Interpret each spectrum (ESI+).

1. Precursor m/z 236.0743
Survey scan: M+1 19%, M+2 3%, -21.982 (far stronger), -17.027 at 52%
vs, > 50 %: 219.047 [C12H11O2S+ (NH3 lost)]
s, 15–50 %: 141.001 [C6H5O2S+ (C6H9N lost)]
m, 4–15 %: 145.955, 171.973, 180.842
Annotation: Composition C12H14NO2S+; not identified further. RT 795 s. Collision energy 30.

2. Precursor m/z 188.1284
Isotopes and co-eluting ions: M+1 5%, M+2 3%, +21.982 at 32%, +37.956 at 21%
vs, > 50 %: 170.118 [C9H16NO2+ (H2O lost)]
s, 15–50 %: 97.101 [C7H13+ (C2H5NO3 lost)], 107.086 [C8H11+ (CH7NO3 lost)], 124.112 [C8H14N+ (CH2O2 + H2O lost)], 125.096 [C8H13O+ (CH5NO2 lost)], 142.123 [C8H16NO+ (CH2O2 lost)], 153.091 [C9H13O2+ (H2O + NH3 lost)]
m, 4–15 %: 79.054 [C6H7+], 135.080 [C9H11O+ (2 H2O + NH3 lost)]
w, ≤ 4 %: 55.055 [C4H7+], 65.006, 67.054 [C5H7+], 81.070 [C6H9+], 83.086 [C6H11+], 152.107 [C9H14NO+ (2 H2O lost)], 171.101 [C9H15O3+ (NH3 lost)]
Annotation: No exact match. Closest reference: Azelaic acid, O=C(O)CCCCCCCC(=O)O ([M+H]+ 189.1121), shifted by -0.9840 (+HN -O). That gives C9H17NO3 ([M+H]+). The formula is firmer than the structure. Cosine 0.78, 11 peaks. RT 795 s. Collision energy 30.

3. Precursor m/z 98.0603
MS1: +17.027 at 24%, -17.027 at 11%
vs, > 50 %: 98.060 [precursor]
s, 15–50 %: 70.065 [C4H8N+ (CO lost)]
m, 4–15 %: 55.055 [C4H7+ (HNCO lost)], 69.034 [C4H5O+ (CH3N lost)], 73.093
Annotation: Composition C5H8NO+; not identified further. Possibly formed in the source. RT 796 s. Collision energy 30.

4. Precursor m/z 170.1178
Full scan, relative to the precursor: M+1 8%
vs, > 50 %: 83.086 [C6H11+ (C3H5NO2 lost)], 97.101 [C7H13+ (C2H3NO2 lost)], 107.086 [C8H11+ (CH5NO2 lost)], 125.096 [C8H13O+ (CH3NO lost)], 170.117 [precursor]
s, 15–50 %: 55.055 [C4H7+], 67.054 [C5H7+], 79.054 [C6H7+ (C3H9NO2 lost)], 93.070 [C7H9+ (C2H7NO2 lost)], 124.112 [C8H14N+ (CH2O2 lost)], 135.081 [C9H11O+ (H2O + NH3 lost)], 142.123 [C8H16NO+ (CO lost)], 153.091 [C9H13O2+ (NH3 lost)]
m, 4–15 %: 81.070 [C6H9+ (C3H7NO2 lost)], 86.060 [C4H8NO+ (C5H8O lost)], 100.112 [C6H14N+ (C3H2O2 lost)], 109.101 [C8H13+ (CH3NO2 lost)], 152.107 [C9H14NO+ (H2O lost)]
Annotation: Composition C9H16NO2+; not identified further. RT 796 s. Collision energy 30.

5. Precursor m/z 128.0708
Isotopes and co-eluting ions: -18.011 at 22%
vs, > 50 %: 82.066 [C5H8N+ (CH2O2 lost)], 128.071 [precursor]
m, 4–15 %: 100.076 [C5H10NO+ (CO lost)], 110.060 [C6H8NO+ (H2O lost)]
Annotation: Composition C6H10NO2+; not identified further. RT 797 s. Collision energy 30.

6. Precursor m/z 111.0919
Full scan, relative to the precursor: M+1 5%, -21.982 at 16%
vs, > 50 %: 111.092 [precursor]
s, 15–50 %: 70.065 [C4H8N+ (C2H3N lost)]
m, 4–15 %: 68.050 [C4H6N+ (C2H5N lost)]
w, ≤ 4 %: 74.955, 83.049, 93.045
Annotation: Composition C6H11N2+; not identified further. RT 797 s. Collision energy 30.

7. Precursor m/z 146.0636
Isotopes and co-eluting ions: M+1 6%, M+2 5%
vs, > 50 %: 55.055 [C4H7+ (C2H5NOS lost)], 61.011 [C2H5S+ (C4H7NO lost)], 72.081 [C4H10N+ (C2H2OS lost)], 82.065 [C5H8N+ (CH4OS lost)], 87.026 [C4H7S+ (C2H5NO lost)], 101.042 [C5H9S+ (CH3NO lost)], 146.064 [precursor]
s, 15–50 %: 98.060 [C5H8NO+ (CH4S lost)]
m, 4–15 %: 65.006 [CH5OS+ (C5H7N lost)], 70.065 [C4H8N+ (C2H4OS lost)], 74.074, 75.027 [C3H7S+ (C3H5NO lost)], 81.033 [C5H5O+ (CH7NS lost)], 112.112, 129.037 [C6H9OS+ (NH3 lost)]
Annotation: Composition C6H12NOS+; not identified further. Class: Sulfoxides. RT 797 s. Collision energy 30.

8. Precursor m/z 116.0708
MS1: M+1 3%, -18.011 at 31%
vs, > 50 %: 70.065 [C4H8N+ (CH2O2 lost)]
s, 15–50 %: 116.071 [precursor]
Annotation: Composition C5H10NO2+; not identified further. Possibly formed in the source. RT 797 s. Collision energy 30.

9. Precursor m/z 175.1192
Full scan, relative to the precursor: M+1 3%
vs, > 50 %: 60.056, 70.065 [C4H8N+], 116.071 [C5H10NO2+ (*CCCC(N)C(=O)O)], 175.119 [precursor]
s, 15–50 %: 158.093 [C6H12N3O2+ (NH3 lost)]
m, 4–15 %: 112.087 [C5H10N3+ (CH5NO2 lost)], 130.097 [C5H12N3O+ (CH3NO lost)], 151.939
w, ≤ 4 %: 72.081 [C4H10N+], 84.081, 106.923, 130.087, 133.980, 157.109 [C6H13N4O+ (H2O lost)]
Annotation: Neutral formula C6H14N4O2 ([M+H]+); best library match Arginine, SMILES NC(CCCN=C(N)N)C(=O)O. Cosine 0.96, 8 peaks. RT 798 s. Collision energy 30.

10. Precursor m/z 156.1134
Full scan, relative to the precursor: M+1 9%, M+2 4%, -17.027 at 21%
vs, > 50 %: 111.092 [C6H11N2+ (CH3NO lost)]
s, 15–50 %: 84.081 [C5H10N+ (C2H4N2O lost)], 110.071 [C5H8N3+ (C2H6O lost)]
m, 4–15 %: 83.086 [C6H11+ (CH3N3O lost)], 112.076, 128.107, 139.076, 156.114 [precursor]
Annotation: Composition C7H14N3O+; not identified further. RT 798 s. Collision energy 30.

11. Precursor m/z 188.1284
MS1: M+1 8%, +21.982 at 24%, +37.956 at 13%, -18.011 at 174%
vs, > 50 %: 170.118 [C9H16NO2+ (H2O lost)]
s, 15–50 %: 97.101 [C7H13+ (C2H5NO3 lost)], 107.086 [C8H11+ (CH7NO3 lost)], 124.112 [C8H14N+ (CH2O2 + H2O lost)], 125.096 [C8H13O+ (CH5NO2 lost)], 135.081 [C9H11O+ (2 H2O + NH3 lost)], 142.123 [C8H16NO+ (CH2O2 lost)], 153.091 [C9H13O2+ (H2O + NH3 lost)]
m, 4–15 %: 67.054 [C5H7+], 79.054 [C6H7+], 83.086 [C6H11+]
w, ≤ 4 %: 58.065, 69.034, 93.070 [C7H9+ (C2H9NO3 lost)], 114.873, 152.106, 154.120
Annotation: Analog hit: Azelaic acid | O=C(O)CCCCCCCC(=O)O | [M+H]+ | delta -0.9840 | +HN -O. Formula C9H17NO3, [M+H]+. The formula is firmer than the structure. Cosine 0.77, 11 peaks. RT 798 s. Collision energy 30.

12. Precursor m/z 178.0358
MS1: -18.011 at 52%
vs, > 50 %: 114.037 [C5H8NS+ (CH4OS lost)]
s, 15–50 %: 119.053 [C5H11OS+ (CHNS lost)]
m, 4–15 %: 55.054 [C4H7+], 71.990 [C2H2NS+], 88.022 [C3H6NS+ (C3H6OS lost)], 172.953
w, ≤ 4 %: 91.894, 106.975, 135.093, 178.036 [precursor]
Annotation: sulforaphane, C[S+]([O-])CCCCN=C=S or a close isomer (C6H11NOS2, [M+H]+). RT 799 s. Collision energy 30.
Chance of each structure for C6H11NOS2 [M+H]+: sulforaphane, C[S+]([O-])CCCCN=C=S, p=0.47 | not listed, p=0.53

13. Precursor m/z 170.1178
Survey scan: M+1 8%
vs, > 50 %: 83.086 [C6H11+ (C3H5NO2 lost)], 97.101 [C7H13+ (C2H3NO2 lost)], 107.086 [C8H11+ (CH5NO2 lost)], 125.096 [C8H13O+ (CH3NO lost)], 170.118 [precursor]
s, 15–50 %: 55.055 [C4H7+], 67.055 [C5H7+], 79.055 [C6H7+ (C3H9NO2 lost)], 81.070 [C6H9+ (C3H7NO2 lost)], 93.070 [C7H9+ (C2H7NO2 lost)], 124.112 [C8H14N+ (CH2O2 lost)], 135.081 [C9H11O+ (H2O + NH3 lost)], 142.123 [C8H16NO+ (CO lost)], 153.091 [C9H13O2+ (NH3 lost)]
m, 4–15 %: 57.070 [C4H9+], 86.060 [C4H8NO+ (C5H8O lost)], 100.112 [C6H14N+ (C3H2O2 lost)], 109.101 [C8H13+ (CH3NO2 lost)]
Annotation: Composition C9H16NO2+; not identified further. RT 800 s. Collision energy 30.

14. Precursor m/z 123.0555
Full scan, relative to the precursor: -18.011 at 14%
vs, > 50 %: 123.056 [precursor]
m, 4–15 %: 80.050 [C5H6N+ (HNCO lost)]
w, ≤ 4 %: 96.045 [C5H6NO+ (HCN lost)]
Annotation: C6H6N2O, seen as [M+H]+; assigned to Nicotinamide, NC(=O)c1cccnc1. RT 800 s. Collision energy 30.
Chance of each structure for C6H6N2O [M+H]+: Nicotinamide, NC(=O)c1cccnc1, p=0.93 | Isonicotinamide, NC(=O)c1ccncc1, p=0.04 | not listed, p=0.03

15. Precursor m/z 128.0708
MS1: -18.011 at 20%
vs, > 50 %: 82.065 [C5H8N+ (CH2O2 lost)], 128.071 [precursor]
m, 4–15 %: 100.075 [C5H10NO+ (CO lost)], 110.060 [C6H8NO+ (H2O lost)]
Annotation: Composition C6H10NO2+; not identified further. RT 800 s. Collision energy 30.

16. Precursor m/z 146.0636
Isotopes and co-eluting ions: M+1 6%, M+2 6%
vs, > 50 %: 55.055 [C4H7+ (C2H5NOS lost)], 61.011 [C2H5S+ (C4H7NO lost)], 72.081 [C4H10N+ (C2H2OS lost)], 87.026 [C4H7S+ (C2H5NO lost)], 101.042 [C5H9S+ (CH3NO lost)], 146.064 [precursor]
s, 15–50 %: 65.006 [CH5OS+ (C5H7N lost)], 82.065 [C5H8N+ (CH4OS lost)], 98.060 [C5H8NO+ (CH4S lost)]
m, 4–15 %: 61.014, 66.037, 111.081, 111.090, 112.112
Annotation: Composition C6H12NOS+; not identified further. RT 800 s. Collision energy 30.

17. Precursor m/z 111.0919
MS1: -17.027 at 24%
vs, > 50 %: 111.092 [precursor]
m, 4–15 %: 68.050 [C4H6N+ (C2H5N lost)], 70.065 [C4H8N+ (C2H3N lost)]
w, ≤ 4 %: 83.060 [C4H7N2+ (C2H4 lost)]
Annotation: Composition C6H11N2+; not identified further. RT 800 s. Collision energy 30.

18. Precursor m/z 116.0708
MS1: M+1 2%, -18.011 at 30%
vs, > 50 %: 70.065 [C4H8N+ (CH2O2 lost)]
s, 15–50 %: 116.071 [precursor]
w, ≤ 4 %: 98.096
Annotation: Composition C5H10NO2+; not identified further. Class: Carboxylic acids and derivatives. Possibly formed in the source. RT 801 s. Collision energy 30.

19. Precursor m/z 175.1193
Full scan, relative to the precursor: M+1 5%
vs, > 50 %: 60.056, 70.065 [C4H8N+], 175.119 [precursor]
s, 15–50 %: 116.071 [C5H10NO2+ (*CCCC(N)C(=O)O)], 130.098 [C5H12N3O+ (CH3NO lost)], 158.093 [C6H12N3O2+ (NH3 lost)]
m, 4–15 %: 151.939
w, ≤ 4 %: 72.081 [C4H10N+], 84.081, 130.087, 133.928, 141.994, 157.108 [C6H13N4O+ (H2O lost)]
Annotation: Level 2: Arginine | C6H14N4O2 | [M+H]+ | NC(N)=NCCCC(N)C(=O)O. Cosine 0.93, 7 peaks. RT 801 s. Collision energy 30.

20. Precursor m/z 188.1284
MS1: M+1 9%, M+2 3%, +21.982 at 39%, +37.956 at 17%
vs, > 50 %: 170.118 [C9H16NO2+ (H2O lost)]
s, 15–50 %: 97.101 [C7H13+ (C2H5NO3 lost)], 107.086 [C8H11+ (CH7NO3 lost)], 124.112 [C8H14N+ (CH2O2 + H2O lost)], 125.096 [C8H13O+ (CH5NO2 lost)], 135.081 [C9H11O+ (2 H2O + NH3 lost)], 142.123 [C8H16NO+ (CH2O2 lost)], 153.091 [C9H13O2+ (H2O + NH3 lost)]
m, 4–15 %: 79.054 [C6H7+], 83.086 [C6H11+]
w, ≤ 4 %: 55.055, 58.065, 65.006, 67.054, 152.107
Annotation: C9H18NO3+; most likely C9H17NO3 as [M+H]+. No structure assigned. RT 802 s. Collision energy 30.
Chance of each structure for C9H17NO3 [M+H]+: 9-amino-9-oxononanoic acid, NC(=O)CCCCCCCC(=O)O, p=0.33 | 8-amino-7-oxononanoic acid, CC(N)C(=O)CCCCCC(=O)O, p=0.07 | 8-amino-2-methyl-8-oxooctanoic acid, CC(CCCCCC(N)=O)C(=O)O, p=0.05 | not listed, p=0.55

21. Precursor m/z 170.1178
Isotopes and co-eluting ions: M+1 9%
vs, > 50 %: 83.086 [C6H11+ (C3H5NO2 lost)], 97.101 [C7H13+ (C2H3NO2 lost)], 107.086 [C8H11+ (CH5NO2 lost)], 125.096 [C8H13O+ (CH3NO lost)], 170.118 [precursor]
s, 15–50 %: 55.055 [C4H7+], 67.054 [C5H7+], 79.054 [C6H7+ (C3H9NO2 lost)], 93.070 [C7H9+ (C2H7NO2 lost)], 124.112 [C8H14N+ (CH2O2 lost)], 135.081 [C9H11O+ (H2O + NH3 lost)], 142.123 [C8H16NO+ (CO lost)], 153.091 [C9H13O2+ (NH3 lost)]
m, 4–15 %: 57.070 [C4H9+], 81.070 [C6H9+ (C3H7NO2 lost)], 86.060 [C4H8NO+ (C5H8O lost)], 100.112 [C6H14N+ (C3H2O2 lost)], 109.101 [C8H13+ (CH3NO2 lost)]
Annotation: Composition C9H16NO2+; not identified further. RT 803 s. Collision energy 30.

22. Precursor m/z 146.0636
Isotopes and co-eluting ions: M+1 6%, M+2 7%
vs, > 50 %: 55.055 [C4H7+ (C2H5NOS lost)], 61.011 [C2H5S+ (C4H7NO lost)], 82.065 [C5H8N+ (CH4OS lost)], 98.060 [C5H8NO+ (CH4S lost)], 101.042 [C5H9S+ (CH3NO lost)], 146.063 [precursor]
s, 15–50 %: 65.006 [CH5OS+ (C5H7N lost)], 72.081 [C4H10N+ (C2H2OS lost)], 81.034 [C5H5O+ (CH7NS lost)], 87.026 [C4H7S+ (C2H5NO lost)]
m, 4–15 %: 70.065 [C4H8N+ (C2H4OS lost)], 75.026 [C3H7S+ (C3H5NO lost)], 78.902, 86.060 [C4H8NO+ (C2H4S lost)]
Annotation: Composition C6H12NOS+; not identified further. Class: Sulfoxides. RT 803 s. Collision energy 30.

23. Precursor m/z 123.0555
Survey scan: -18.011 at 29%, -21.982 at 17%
vs, > 50 %: 123.055 [precursor]
m, 4–15 %: 80.050 [C5H6N+ (HNCO lost)]
w, ≤ 4 %: 96.045 [C5H6NO+ (HCN lost)]
Annotation: C6H6N2O, seen as [M+H]+; assigned to Nicotinamide, NC(=O)c1cccnc1. RT 804 s. Collision energy 30.
Chance of each structure for C6H6N2O [M+H]+: Nicotinamide, NC(=O)c1cccnc1, p=0.91 | not listed, p=0.09

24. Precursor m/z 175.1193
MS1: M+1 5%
vs, > 50 %: 60.056, 175.119 [precursor]
s, 15–50 %: 70.065 [C4H8N+], 116.071 [C5H10NO2+ (*CCCC(N)C(=O)O)], 130.098 [C5H12N3O+ (CH3NO lost)], 158.093 [C6H12N3O2+ (NH3 lost)]
m, 4–15 %: 130.087, 151.939
w, ≤ 4 %: 72.000, 72.081 [C4H10N+], 84.081, 106.976, 157.108 [C6H13N4O+ (H2O lost)]
Annotation: [M+H]+ of Arginine (C6H14N4O2); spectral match. NC(N)=NCCCC(N)C(=O)O. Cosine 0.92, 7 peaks. RT 804 s. Collision energy 30.

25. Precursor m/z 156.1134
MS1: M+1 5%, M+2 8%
vs, > 50 %: 111.092 [C6H11N2+ (CH3NO lost)]
s, 15–50 %: 110.071 [C5H8N3+ (C2H6O lost)], 156.113 [precursor]
m, 4–15 %: 69.070 [C5H9+ (C2H5N3O lost)], 83.086 [C6H11+ (CH3N3O lost)], 84.081 [C5H10N+ (C2H4N2O lost)], 112.076, 139.076
w, ≤ 4 %: 86.096, 110.097, 128.107
Annotation: C7H14N3O+; most likely C7H13N3O as [M+H]+. No structure assigned. RT 805 s. Collision energy 30.

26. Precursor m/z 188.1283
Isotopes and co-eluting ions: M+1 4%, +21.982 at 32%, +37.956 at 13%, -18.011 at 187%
vs, > 50 %: 170.118 [C9H16NO2+ (H2O lost)]
s, 15–50 %: 97.101 [C7H13+ (C2H5NO3 lost)], 107.086 [C8H11+ (CH7NO3 lost)], 124.112 [C8H14N+ (CH2O2 + H2O lost)], 125.096 [C8H13O+ (CH5NO2 lost)], 135.081 [C9H11O+ (2 H2O + NH3 lost)], 142.123 [C8H16NO+ (CH2O2 lost)], 153.091 [C9H13O2+ (H2O + NH3 lost)]
m, 4–15 %: 79.054 [C6H7+], 83.085 [C6H11+]
w, ≤ 4 %: 55.055 [C4H7+], 67.055 [C5H7+], 82.065 [C5H8N+], 109.101 [C8H13+ (CH5NO3 lost)], 152.107 [C9H14NO+ (2 H2O lost)]
Annotation: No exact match. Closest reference: Azelaic acid, O=C(O)CCCCCCCC(=O)O ([M+H]+ 189.1121), shifted by -0.9840 (+HN -O). Formula C9H17NO3, [M+H]+. The formula is firmer than the structure. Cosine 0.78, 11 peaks. RT 805 s. Collision energy 30.

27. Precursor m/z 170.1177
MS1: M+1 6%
vs, > 50 %: 83.086 [C6H11+ (C3H5NO2 lost)], 97.101 [C7H13+ (C2H3NO2 lost)], 107.086 [C8H11+ (CH5NO2 lost)], 125.096 [C8H13O+ (CH3NO lost)], 170.118 [precursor]
s, 15–50 %: 55.055 [C4H7+], 67.054 [C5H7+], 79.054 [C6H7+ (C3H9NO2 lost)], 124.112 [C8H14N+ (CH2O2 lost)], 135.081 [C9H11O+ (H2O + NH3 lost)], 142.123 [C8H16NO+ (CO lost)], 153.091 [C9H13O2+ (NH3 lost)]
m, 4–15 %: 57.070 [C4H9+], 81.070 [C6H9+ (C3H7NO2 lost)], 86.060 [C4H8NO+ (C5H8O lost)], 93.070 [C7H9+ (C2H7NO2 lost)], 100.112 [C6H14N+ (C3H2O2 lost)], 109.101 [C8H13+ (CH3NO2 lost)]
Annotation: Composition C9H16NO2+; not identified further. RT 806 s. Collision energy 30.

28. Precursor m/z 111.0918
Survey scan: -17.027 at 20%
vs, > 50 %: 111.092 [precursor]
s, 15–50 %: 70.065 [C4H8N+ (C2H3N lost)]
m, 4–15 %: 68.050 [C4H6N+ (C2H5N lost)]
w, ≤ 4 %: 83.049
Annotation: Composition C6H11N2+; not identified further. RT 806 s. Collision energy 30.

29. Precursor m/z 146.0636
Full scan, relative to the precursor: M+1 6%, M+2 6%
vs, > 50 %: 55.055 [C4H7+ (C2H5NOS lost)], 61.011 [C2H5S+ (C4H7NO lost)], 101.042 [C5H9S+ (CH3NO lost)], 146.063 [precursor]
s, 15–50 %: 65.006 [CH5OS+ (C5H7N lost)], 72.081 [C4H10N+ (C2H2OS lost)], 82.065 [C5H8N+ (CH4OS lost)], 87.027 [C4H7S+ (C2H5NO lost)], 98.060 [C5H8NO+ (CH4S lost)]
m, 4–15 %: 67.098, 70.065 [C4H8N+ (C2H4OS lost)], 75.026 [C3H7S+ (C3H5NO lost)], 81.034 [C5H5O+ (CH7NS lost)], 95.894, 112.112
Annotation: Composition C6H12NOS+; not identified further. RT 807 s. Collision energy 30.

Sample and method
Organism: Arabidopsis thaliana
Acquired on: Thermo Q Exactive HF hybrid Orbitrap
Sample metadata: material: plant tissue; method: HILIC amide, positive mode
Project: Arabidopsis Nit1 knockout metabolomics
